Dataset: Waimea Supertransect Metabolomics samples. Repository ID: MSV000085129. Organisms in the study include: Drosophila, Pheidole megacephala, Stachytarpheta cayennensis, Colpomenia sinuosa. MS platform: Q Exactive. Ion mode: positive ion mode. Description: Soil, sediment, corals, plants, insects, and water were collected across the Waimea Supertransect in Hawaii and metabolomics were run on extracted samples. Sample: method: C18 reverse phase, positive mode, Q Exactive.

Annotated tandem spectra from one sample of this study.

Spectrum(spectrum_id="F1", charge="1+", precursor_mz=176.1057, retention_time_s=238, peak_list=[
    (82.0532,0.73),
    (93.0453,0.10),
    (94.0531,0.20),
    (95.0609,0.36),
    (108.0685,0.21),
    (120.0559,0.15),
    (134.0714,0.63),
    (135.0792,1.00,"C7H12NaO+"),
    (161.0824,0.12),
    (176.1058,0.86,"C9H15NNaO+ precursor")
])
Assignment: Ion formula C9H15NNaO+; adduct and structure open. This ion alone may not settle the call. (p = 0.95)

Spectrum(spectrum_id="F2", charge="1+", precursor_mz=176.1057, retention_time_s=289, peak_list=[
    (82.0532,0.62),
    (93.0453,0.09),
    (94.0531,0.18),
    (95.0609,0.27),
    (108.0686,0.15),
    (120.0558,0.09),
    (134.0714,0.56),
    (135.0792,1.00,"C7H12NaO+"),
    (161.0822,0.12),
    (176.1057,0.75,"C9H15NNaO+ precursor")
])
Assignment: Ion formula C9H15NNaO+; adduct and structure open. This ion alone may not settle the call. (p = 0.93)

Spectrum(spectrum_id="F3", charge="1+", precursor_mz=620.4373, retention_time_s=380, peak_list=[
    (87.0447,0.15,"C4H7O2+"),
    (89.0603,1.00,"C4H9O2+"),
    (121.0649,0.26,"C8H9O+"),
    (133.0862,0.75,"C6H13O3+"),
    (147.0803,0.11,"C10H11O+"),
    (165.0916,0.18,"C10H13O2+"),
    (177.1124,0.21,"C8H17O4+"),
    (233.1912,0.33,"C16H25O+"),
    (277.2167,0.50),
    (603.4103,0.21)
])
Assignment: Likely formula C32H58O10 ([M+NH4]+, ion C32H62NO10+). (p = 0.98).
Structure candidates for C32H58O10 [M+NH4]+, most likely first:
- 0.48 Igepal CA, CC(C)(C)CC(C)(C)c1ccc(OCCOCCOCCOCCOCCOCCOCCOCCOCCO)cc1
- 0.10 CCCCCCCCc1ccc(OCCOCCOCCOCCOCCOCCOCCOCCOCCO)cc1
- 0.42 not listed

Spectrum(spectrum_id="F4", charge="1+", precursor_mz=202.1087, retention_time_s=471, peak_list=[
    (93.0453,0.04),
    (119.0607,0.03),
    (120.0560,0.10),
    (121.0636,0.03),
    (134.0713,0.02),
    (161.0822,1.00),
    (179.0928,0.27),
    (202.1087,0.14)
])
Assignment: No confident match or formula.

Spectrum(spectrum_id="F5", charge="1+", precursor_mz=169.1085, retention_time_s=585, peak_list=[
    (84.0814,0.14,"C5H10N+"),
    (85.0766,0.57,"C4H9N2+"),
    (97.0765,0.17,"C5H9N2+"),
    (110.0717,0.30,"C5H8N3+"),
    (111.0920,1.00,"C6H11N2+"),
    (112.0874,0.17,"C5H10N3+"),
    (126.1028,0.18,"C6H12N3+"),
    (128.1183,0.23),
    (152.1179,0.19),
    (169.1088,0.32,"C7H13N4O+ precursor")
])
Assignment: Ion formula C7H13N4O+; adduct and structure open. (p = 0.98)

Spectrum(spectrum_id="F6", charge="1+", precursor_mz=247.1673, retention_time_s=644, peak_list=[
    (110.0717,0.25,"C5H8N3+"),
    (112.0872,0.27,"C5H10N3+"),
    (124.0871,1.00),
    (136.0871,0.28),
    (138.1026,0.39,"C7H12N3+"),
    (164.1181,0.32),
    (189.1134,0.25),
    (204.1247,0.26,"C10H14N5+"),
    (230.1406,0.19,"C12H16N5+"),
    (247.1679,0.76,"C12H19N6+ precursor")
])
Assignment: Ion formula C12H19N6+; adduct and structure open. This ion alone may not settle the call. (p = 0.94)

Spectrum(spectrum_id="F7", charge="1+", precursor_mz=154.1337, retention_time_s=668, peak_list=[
    (85.0766,0.10,"C4H9N2+"),
    (96.0813,0.10,"C6H10N+"),
    (97.0766,0.12,"C5H9N2+"),
    (111.0920,1.00,"C6H11N2+"),
    (112.0873,0.30,"C5H10N3+"),
    (113.0907,0.26),
    (113.1076,0.36,"C6H13N2+"),
    (137.0913,0.10),
    (137.1073,0.25,"C8H13N2+"),
    (154.1352,0.22,"C8H16N3+ precursor")
])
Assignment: Ion formula C8H16N3+; adduct and structure open. (p = 0.91)

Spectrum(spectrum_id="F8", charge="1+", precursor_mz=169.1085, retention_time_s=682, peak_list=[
    (84.0562,0.14,"C3H6N3+"),
    (84.0813,0.11,"C5H10N+"),
    (85.0766,0.58,"C4H9N2+"),
    (110.0717,0.16,"C5H8N3+"),
    (111.0920,1.00,"C6H11N2+"),
    (112.0874,0.13,"C5H10N3+"),
    (126.1028,0.14,"C6H12N3+"),
    (128.1184,0.16),
    (152.1180,0.24),
    (169.1083,0.16,"C7H13N4O+ precursor")
])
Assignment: Ion formula C7H13N4O+; adduct and structure open. (p = 0.98)

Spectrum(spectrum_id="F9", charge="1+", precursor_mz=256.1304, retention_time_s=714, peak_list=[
    (110.0717,0.36,"C5H8N3+"),
    (173.0827,0.24,"C8H13O4+"),
    (174.0777,0.23,"C7H12NO4+"),
    (176.0924,0.29,"C7H14NO4+"),
    (188.0937,0.21,"C8H14NO4+"),
    (214.1090,0.35,"C10H16NO4+"),
    (215.1039,0.43,"C9H15N2O4+"),
    (216.1112,0.40),
    (229.1197,0.25,"C10H17N2O4+"),
    (256.1311,1.00,"C11H18N3O4+ precursor")
])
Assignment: Formula only (level 4): C11H17N3O4, [M+H]+.

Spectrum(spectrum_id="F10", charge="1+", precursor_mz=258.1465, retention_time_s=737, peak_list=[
    (110.0718,0.43,"C5H8N3+"),
    (134.0714,0.21),
    (149.0819,0.33,"C6H13O4+"),
    (175.0980,0.52,"C8H15O4+"),
    (176.0930,0.30,"C7H14NO4+"),
    (216.1246,0.36,"C10H18NO4+"),
    (217.1198,0.49,"C9H17N2O4+"),
    (218.1271,0.27),
    (241.1196,0.26,"C11H17N2O4+"),
    (258.1468,1.00,"C11H20N3O4+ precursor")
])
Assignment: Formula only (level 4): C11H19N3O4, [M+H]+.

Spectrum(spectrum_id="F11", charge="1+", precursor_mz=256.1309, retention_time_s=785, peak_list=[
    (110.0715,0.29,"C5H8N3+"),
    (135.0669,0.24,"C5H11O4+"),
    (149.0826,0.27,"C6H13O4+"),
    (173.0823,0.29,"C8H13O4+"),
    (174.0774,0.27,"C7H12NO4+"),
    (188.0928,0.30,"C8H14NO4+"),
    (214.1086,0.41,"C10H16NO4+"),
    (215.1035,0.48,"C9H15N2O4+"),
    (216.1112,0.25),
    (256.1306,1.00,"C11H18N3O4+ precursor")
])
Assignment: Best formula C11H17N3O4 as [M+H]+; not identified further.

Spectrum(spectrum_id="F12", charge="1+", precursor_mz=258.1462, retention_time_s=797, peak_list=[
    (110.0717,0.60,"C5H8N3+"),
    (134.0712,0.32),
    (149.0824,0.47,"C6H13O4+"),
    (175.0980,0.61,"C8H15O4+"),
    (176.0928,0.39,"C7H14NO4+"),
    (216.1248,0.39,"C10H18NO4+"),
    (217.1188,0.51,"C9H17N2O4+"),
    (218.1278,0.32),
    (241.1194,0.27,"C11H17N2O4+"),
    (258.1467,1.00,"C11H20N3O4+ precursor")
])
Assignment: Level 4: C11H19N3O4 | [M+H]+.

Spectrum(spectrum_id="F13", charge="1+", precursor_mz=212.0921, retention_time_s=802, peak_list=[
    (120.0560,0.17,"C6H6N3+"),
    (122.0714,0.18),
    (132.0558,0.40,"C7H6N3+"),
    (134.0711,0.23),
    (146.0712,0.49,"C8H8N3+"),
    (172.0866,0.17),
    (173.0823,1.00,"C9H9N4+"),
    (174.0903,0.54,"C9H10N4+•"),
    (187.0981,0.62),
    (197.0823,0.16)
])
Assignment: Ion formula C9H11N5Na+; adduct and structure open. This ion alone may not settle the call. (p = 0.95)
